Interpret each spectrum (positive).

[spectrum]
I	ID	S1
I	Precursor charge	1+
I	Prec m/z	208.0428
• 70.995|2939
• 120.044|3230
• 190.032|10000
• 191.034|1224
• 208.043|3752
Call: Likely formula C10H9NO2S ([M+H]+, ion C10H10NO2S+). Class: Azoles. Eluted at 7.9 min.
Fragment ions: 70.995 C3H3S+; 120.044 C7H6NO+ (loss of C3H4OS); 190.032 C10H8NOS+ (loss of H2O); 208.043 C10H10NO2S+ precursor
Possible structures for C10H9NO2S [M+H]+ (probability): Aeruginol, OCc1csc(-c2ccccc2O)n1 (0.29); 4-[4-(hydroxymethyl)-1,3-thiazol-2-yl]phenol, OCc1csc(-c2ccc(O)cc2)n1 (0.07); none of these (0.64)

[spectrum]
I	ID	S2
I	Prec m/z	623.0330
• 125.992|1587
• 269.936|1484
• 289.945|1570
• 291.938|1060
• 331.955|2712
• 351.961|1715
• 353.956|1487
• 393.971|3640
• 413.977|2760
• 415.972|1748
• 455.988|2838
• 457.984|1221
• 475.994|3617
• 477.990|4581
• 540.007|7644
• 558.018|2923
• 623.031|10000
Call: No confident match or formula. Eluted at 8.9 min.

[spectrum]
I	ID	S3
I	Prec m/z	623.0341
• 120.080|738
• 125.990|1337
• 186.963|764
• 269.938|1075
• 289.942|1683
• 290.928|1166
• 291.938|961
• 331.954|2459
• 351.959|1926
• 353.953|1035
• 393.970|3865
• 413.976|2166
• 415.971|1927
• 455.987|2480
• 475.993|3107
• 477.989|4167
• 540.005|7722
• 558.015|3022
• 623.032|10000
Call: No confident match or formula. Eluted at 8.3 min.

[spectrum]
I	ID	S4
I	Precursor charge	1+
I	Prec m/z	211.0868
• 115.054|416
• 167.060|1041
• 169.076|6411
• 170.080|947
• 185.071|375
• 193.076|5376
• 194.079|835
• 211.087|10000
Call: C13H10N2O, seen as [M+H]+; assigned to 1-acetyl beta carboline, CC(=O)c1nccc2c1[nH]c1ccccc12. Class: Harmala alkaloids. Eluted at 8.4 min.
Fragment ions: 115.054 C9H7+ (loss of C4H4N2O); 167.060 C11H7N2+ (loss of C2H4O); 169.076 C11H9N2+ (loss of C2H2O); 185.071 C11H9N2O+ (loss of C2H2); 193.076 C13H9N2+ (loss of H2O); 211.087 C13H11N2O+ precursor
Possible structures for C13H10N2O [M+H]+ (probability): 1-acetyl beta carboline, CC(=O)c1nccc2c1[nH]c1ccccc12 (0.93); none of these (0.07)

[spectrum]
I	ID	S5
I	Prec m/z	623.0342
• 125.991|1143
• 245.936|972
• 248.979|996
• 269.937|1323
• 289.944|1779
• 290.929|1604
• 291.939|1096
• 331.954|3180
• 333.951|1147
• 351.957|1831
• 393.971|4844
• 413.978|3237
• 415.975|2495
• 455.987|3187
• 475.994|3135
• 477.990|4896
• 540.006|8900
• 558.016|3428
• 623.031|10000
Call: No confident match or formula. Eluted at 9.2 min.

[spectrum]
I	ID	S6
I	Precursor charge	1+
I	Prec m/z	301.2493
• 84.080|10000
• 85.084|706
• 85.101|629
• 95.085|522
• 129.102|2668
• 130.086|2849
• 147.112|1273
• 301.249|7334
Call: Neutral formula C16H32N2O3 ([M+H]+); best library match Lys-C10:0, SMILES CCCCCCCCCC(=O)NC(CCCCN)C(=O)O. Ambiguous: C10:0 N-Acyl Lysine (CCCCCCCCCC(=O)NCCCCC(N)C(=O)O) fits too. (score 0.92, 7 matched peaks). Eluted at 8.1 min.
Fragment ions: 84.080 C5H10N+; 85.101 C6H13+; 95.085 C7H11+; 129.102 C6H13N2O+; 130.086 C6H12NO2+; 301.249 C16H33N2O3+ precursor

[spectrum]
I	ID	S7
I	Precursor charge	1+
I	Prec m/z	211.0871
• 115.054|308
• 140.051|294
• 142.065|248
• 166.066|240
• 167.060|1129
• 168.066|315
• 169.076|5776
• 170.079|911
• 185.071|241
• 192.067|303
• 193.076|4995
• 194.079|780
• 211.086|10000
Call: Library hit: 1-acetyl beta carboline; C13H10N2O; [M+H]+; CC(=O)c1nccc2c1[nH]c1ccccc12. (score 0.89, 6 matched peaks). Eluted at 8.7 min.
Fragment ions: 166.066 C12H8N+ (loss of CH3NO); 167.060 C11H7N2+ (loss of C2H4O); 169.076 C11H9N2+ (loss of C2H2O); 185.071 C11H9N2O+ (loss of C2H2); 193.076 C13H9N2+ (loss of H2O); 211.086 C13H11N2O+ precursor

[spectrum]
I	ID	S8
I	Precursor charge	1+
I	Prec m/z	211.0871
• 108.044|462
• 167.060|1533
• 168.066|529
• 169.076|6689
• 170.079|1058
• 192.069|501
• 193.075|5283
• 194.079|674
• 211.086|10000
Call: C13H10N2O, seen as [M+H]+; assigned to 1-acetyl beta carboline, CC(=O)c1nccc2c1[nH]c1ccccc12. Class: Harmala alkaloids. Eluted at 8.4 min.
Fragment ions: 108.044 C6H6NO+; 167.060 C11H7N2+ (loss of C2H4O); 169.076 C11H9N2+ (loss of C2H2O); 193.075 C13H9N2+ (loss of H2O); 211.086 C13H11N2O+ precursor
Possible structures for C13H10N2O [M+H]+ (probability): 1-acetyl beta carboline, CC(=O)c1nccc2c1[nH]c1ccccc12 (0.93); none of these (0.07)

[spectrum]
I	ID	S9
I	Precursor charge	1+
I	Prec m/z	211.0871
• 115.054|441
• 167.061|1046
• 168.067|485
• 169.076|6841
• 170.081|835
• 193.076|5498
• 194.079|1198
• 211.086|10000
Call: C13H10N2O, seen as [M+H]+; assigned to 1-acetyl beta carboline, CC(=O)c1nccc2c1[nH]c1ccccc12. Class: Harmala alkaloids. Eluted at 8.4 min.
Fragment ions: 115.054 C9H7+ (loss of C4H4N2O); 167.061 C11H7N2+ (loss of C2H4O); 169.076 C11H9N2+ (loss of C2H2O); 193.076 C13H9N2+ (loss of H2O); 211.086 C13H11N2O+ precursor
Possible structures for C13H10N2O [M+H]+ (probability): 1-acetyl beta carboline, CC(=O)c1nccc2c1[nH]c1ccccc12 (0.93); none of these (0.07)

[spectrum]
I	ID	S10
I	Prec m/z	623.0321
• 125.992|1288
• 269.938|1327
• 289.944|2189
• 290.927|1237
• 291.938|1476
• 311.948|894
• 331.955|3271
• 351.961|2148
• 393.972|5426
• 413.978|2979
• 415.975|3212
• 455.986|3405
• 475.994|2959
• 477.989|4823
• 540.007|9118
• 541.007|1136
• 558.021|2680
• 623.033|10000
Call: Not annotated. Eluted at 8.8 min.

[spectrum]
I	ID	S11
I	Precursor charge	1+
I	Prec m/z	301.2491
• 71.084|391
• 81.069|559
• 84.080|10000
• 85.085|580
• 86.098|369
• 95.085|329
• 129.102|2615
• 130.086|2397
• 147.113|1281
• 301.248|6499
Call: Lys-C10:0, C16H32N2O3, [M+H]+, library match (level 2). SMILES CCCCCCCCCC(=O)NC(CCCCN)C(=O)O Ambiguous: C10:0 N-Acyl Lysine (CCCCCCCCCC(=O)NCCCCC(N)C(=O)O) fits too. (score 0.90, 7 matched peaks). Eluted at 8.3 min.
Fragment ions: 71.084 C5H11+; 81.069 C6H9+; 84.080 C5H10N+; 95.085 C7H11+; 129.102 C6H13N2O+; 130.086 C6H12NO2+; 147.113 C6H15N2O2+; 301.248 C16H33N2O3+ precursor

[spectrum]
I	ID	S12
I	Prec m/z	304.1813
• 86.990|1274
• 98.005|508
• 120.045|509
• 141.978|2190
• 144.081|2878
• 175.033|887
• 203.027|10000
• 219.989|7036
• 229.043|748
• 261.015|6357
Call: No annotation. Eluted at 9.0 min.

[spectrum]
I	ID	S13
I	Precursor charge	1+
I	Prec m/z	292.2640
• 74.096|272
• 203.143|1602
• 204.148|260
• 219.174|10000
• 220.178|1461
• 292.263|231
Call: Ion formula C19H34NO+; adduct and structure open. Class: Benzene and substituted derivatives. Eluted at 9.6 min.
Fragment ions: 219.174 C15H23O+ (loss of C4H11N); 292.263 C19H34NO+ precursor

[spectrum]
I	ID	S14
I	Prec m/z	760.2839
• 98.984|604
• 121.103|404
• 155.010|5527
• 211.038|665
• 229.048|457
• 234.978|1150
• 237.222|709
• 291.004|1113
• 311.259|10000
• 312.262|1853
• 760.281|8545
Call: Not annotated. Eluted at 9.5 min.

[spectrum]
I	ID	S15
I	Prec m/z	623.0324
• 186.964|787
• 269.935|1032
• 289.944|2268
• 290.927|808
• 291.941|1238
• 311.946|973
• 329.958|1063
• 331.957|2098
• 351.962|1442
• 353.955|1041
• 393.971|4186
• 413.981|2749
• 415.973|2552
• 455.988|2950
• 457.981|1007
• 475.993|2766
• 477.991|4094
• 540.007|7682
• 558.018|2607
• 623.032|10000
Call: No annotation. Eluted at 8.9 min.

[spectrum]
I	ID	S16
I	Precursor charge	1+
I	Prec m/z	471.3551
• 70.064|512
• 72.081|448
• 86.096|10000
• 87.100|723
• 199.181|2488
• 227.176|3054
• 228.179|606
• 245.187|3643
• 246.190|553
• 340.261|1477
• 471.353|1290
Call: Likely formula C24H46N4O5 ([M+H]+, ion C24H47N4O5+). Eluted at 7.5 min.
Fragment ions: 70.064 C4H8N+; 72.081 C4H10N+; 86.096 C5H12N+; 199.181 C11H23N2O+; 227.176 C12H23N2O2+; 245.187 C12H25N2O3+; 471.353 C24H47N4O5+ precursor

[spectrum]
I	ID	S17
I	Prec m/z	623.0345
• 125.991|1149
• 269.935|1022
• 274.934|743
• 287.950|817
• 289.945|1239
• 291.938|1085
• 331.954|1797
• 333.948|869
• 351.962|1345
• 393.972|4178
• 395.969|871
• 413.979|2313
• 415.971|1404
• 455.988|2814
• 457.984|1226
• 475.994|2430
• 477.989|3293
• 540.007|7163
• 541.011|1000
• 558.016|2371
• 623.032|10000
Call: Unassigned. Eluted at 8.8 min.

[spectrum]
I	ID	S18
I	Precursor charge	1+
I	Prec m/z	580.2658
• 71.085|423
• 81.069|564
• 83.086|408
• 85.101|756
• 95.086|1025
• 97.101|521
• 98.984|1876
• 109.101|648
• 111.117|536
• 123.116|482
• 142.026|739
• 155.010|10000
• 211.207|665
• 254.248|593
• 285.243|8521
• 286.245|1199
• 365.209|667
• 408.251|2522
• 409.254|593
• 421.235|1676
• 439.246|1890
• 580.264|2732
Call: Likely formula C22H47NO12P2 ([M+H]+, ion C22H48NO12P2+). Eluted at 9.7 min.
Fragment ions: 71.085 C5H11+; 81.069 C6H9+; 83.086 C6H11+; 85.101 C6H13+; 95.086 C7H11+; 97.101 C7H13+; 98.984 H4O4P+; 109.101 C8H13+; 111.117 C8H15+; 123.116 C9H15+; 142.026 C2H9NO4P+; 155.010 C3H8O5P+; 254.248 C16H32NO+; 285.243 C17H33O3+; 365.209 C17H34O6P+; 408.251 C19H39NO6P+; 421.235 C20H38O7P+; 439.246 C20H40O8P+; 580.264 C22H48NO12P2+ precursor
Possible structures for C22H47NO12P2 [M+H]+ (probability): CCCCCCCCCCCCCC(=O)OCC(O)COP(=O)(O)OCC(O)COP(=O)(O)OCCN (in silico) (0.17); CCCCCCCCCCCCCC(=O)OC(COP(=O)(O)OCCN)COP(=O)(O)OCC(O)CO (in silico) (0.06); none of these (0.77)

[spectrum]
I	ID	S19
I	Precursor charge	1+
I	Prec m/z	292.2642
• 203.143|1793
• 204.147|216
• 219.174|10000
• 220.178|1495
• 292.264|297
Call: Ion formula C19H34NO+; adduct and structure open. Class: Benzene and substituted derivatives. Eluted at 9.6 min.
Fragment ions: 219.174 C15H23O+ (loss of C4H11N); 292.264 C19H34NO+ precursor

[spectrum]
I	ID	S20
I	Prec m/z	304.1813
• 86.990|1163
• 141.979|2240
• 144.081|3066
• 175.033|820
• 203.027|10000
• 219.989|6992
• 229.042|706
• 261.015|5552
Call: Not annotated. Eluted at 9.0 min.

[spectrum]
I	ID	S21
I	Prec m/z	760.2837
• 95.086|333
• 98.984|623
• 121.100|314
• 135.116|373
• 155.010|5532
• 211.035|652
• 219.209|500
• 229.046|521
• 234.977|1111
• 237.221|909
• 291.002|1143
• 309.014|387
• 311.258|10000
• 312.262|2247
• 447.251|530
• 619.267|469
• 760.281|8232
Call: No confident match or formula. Eluted at 9.5 min.

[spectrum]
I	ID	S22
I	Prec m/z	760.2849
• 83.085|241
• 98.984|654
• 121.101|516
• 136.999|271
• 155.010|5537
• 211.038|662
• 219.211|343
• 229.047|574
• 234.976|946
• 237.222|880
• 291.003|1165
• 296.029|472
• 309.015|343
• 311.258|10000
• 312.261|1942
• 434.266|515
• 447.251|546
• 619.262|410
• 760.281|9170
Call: Not annotated. Eluted at 9.6 min.

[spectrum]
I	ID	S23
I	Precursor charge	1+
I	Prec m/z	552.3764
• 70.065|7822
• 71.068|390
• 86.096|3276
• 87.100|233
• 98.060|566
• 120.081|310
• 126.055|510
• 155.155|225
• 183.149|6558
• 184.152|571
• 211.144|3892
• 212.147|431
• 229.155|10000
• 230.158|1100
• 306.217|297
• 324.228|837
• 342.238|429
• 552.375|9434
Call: Likely formula C28H49N5O6 ([M+H]+, ion C28H50N5O6+). Class: Carboxylic acids and derivatives. Eluted at 7.6 min.
Fragment ions: 70.065 C4H8N+; 86.096 C5H12N+; 98.060 C5H8NO+; 126.055 C6H8NO2+; 183.149 C10H19N2O+; 211.144 C11H19N2O2+; 229.155 C11H21N2O3+; 324.228 C17H30N3O3+; 342.238 C17H32N3O4+; 552.375 C28H50N5O6+ precursor
Possible structures for C28H49N5O6 [M+H]+ (probability): CC(C)CC(N)C(=O)N1CCCC1C(=O)NC(CC(C)C)C(=O)N1CCCC1C(=O)NC(CC(C)C)C(=O)O (0.23); CCC(C)C(N)C(=O)N1CCCC1C(=O)NC(C(=O)N1CCCC1C(=O)NC(C(=O)O)C(C)CC)C(C)CC (in silico) (0.08); none of these (0.69)

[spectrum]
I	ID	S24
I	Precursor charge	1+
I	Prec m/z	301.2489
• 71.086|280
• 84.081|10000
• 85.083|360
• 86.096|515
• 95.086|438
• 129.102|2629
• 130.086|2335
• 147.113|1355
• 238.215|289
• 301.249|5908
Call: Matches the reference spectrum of Lys-C10:0. Formula C16H32N2O3, ion [M+H]+, structure CCCCCCCCCC(=O)NC(CCCCN)C(=O)O. The isomer C10:0 N-Acyl Lysine (CCCCCCCCCC(=O)NCCCCC(N)C(=O)O) fits about as well. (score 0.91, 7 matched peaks). Eluted at 8.3 min.
Fragment ions: 84.081 C5H10N+; 95.086 C7H11+; 129.102 C6H13N2O+; 130.086 C6H12NO2+; 147.113 C6H15N2O2+; 301.249 C16H33N2O3+ precursor

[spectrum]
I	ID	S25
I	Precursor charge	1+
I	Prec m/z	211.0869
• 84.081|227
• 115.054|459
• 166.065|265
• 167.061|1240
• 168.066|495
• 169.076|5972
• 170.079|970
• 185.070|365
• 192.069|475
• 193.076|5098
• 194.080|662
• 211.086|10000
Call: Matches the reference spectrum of 1-acetyl beta carboline. Formula C13H10N2O, ion [M+H]+, structure CC(=O)c1nccc2c1[nH]c1ccccc12. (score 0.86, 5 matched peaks). Eluted at 8.6 min.
Fragment ions: 166.065 C12H8N+ (loss of CH3NO); 167.061 C11H7N2+ (loss of C2H4O); 169.076 C11H9N2+ (loss of C2H2O); 185.070 C11H9N2O+ (loss of C2H2); 193.076 C13H9N2+ (loss of H2O); 211.086 C13H11N2O+ precursor

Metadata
Source: Vibrio coralliilyticus
Mass spectrometer: impact II
Extract: fresh (wet) material
Material: bacterial culture from coral isolate
Keywords: microbeMAAST, Burkholderia, Virbrio
MassIVE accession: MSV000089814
